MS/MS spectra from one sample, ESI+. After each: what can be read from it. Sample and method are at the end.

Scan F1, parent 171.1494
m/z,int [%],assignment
83.0857,10,C6H11+ loss of C3H8N2O
89.0711,68,C3H9N2O+ loss of C6H10
130.0501,2,
130.1594,1,
131.8215,1,
171.1492,100,C9H19N2O+ precursor
Interpretation: Likely formula C9H18N2O ([M+H]+, ion C9H19N2O+). RT 1177 s.
Ranked candidates for C9H18N2O [M+H]+: 3-Cyclohexyl-1,1-dimethylurea, CN(C)C(=O)NC1CCCCC1: 0.10; not listed: 0.90

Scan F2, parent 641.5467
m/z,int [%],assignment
95.0855,5,C7H11+
115.0866,100,C5H11N2O+
116.0707,11,C5H10NO2+
133.0970,4,C5H13N2O2+
141.0657,6,C6H9N2O2+
349.2853,15,C21H37N2O2+
367.2948,9,C21H39N2O3+
368.2798,6,C21H38NO4+
385.3061,22,C21H41N2O4+
641.5463,40,C37H73N2O6+ precursor
Interpretation: Likely formula C37H72N2O6 ([M+H]+, ion C37H73N2O6+). Likely class: Carboxylic acids and derivatives. RT 1178 s.

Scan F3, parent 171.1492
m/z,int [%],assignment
83.0857,11,C6H11+ loss of C3H8N2O
84.0444,1,
89.0710,67,C3H9N2O+ loss of C6H10
104.8813,1,
112.0758,1,
129.1469,1,
130.0503,1,
130.1593,1,
171.1492,100,C9H19N2O+ precursor
Interpretation: Likely formula C9H18N2O ([M+H]+, ion C9H19N2O+). RT 1187 s.
Ranked candidates for C9H18N2O [M+H]+: 3-Cyclohexyl-1,1-dimethylurea, CN(C)C(=O)NC1CCCCC1: 0.33; 2-(cyclohexylamino)propanamide, CC(NC1CCCCC1)C(N)=O: 0.03; not listed: 0.64

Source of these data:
Organism or sample type: Serratia plymuthica
Mass spectrometer: Q-Exactive
Preparation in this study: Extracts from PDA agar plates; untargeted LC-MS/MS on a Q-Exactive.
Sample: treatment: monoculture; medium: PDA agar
Dataset: Fusarium - Serratia Interaction
Tags: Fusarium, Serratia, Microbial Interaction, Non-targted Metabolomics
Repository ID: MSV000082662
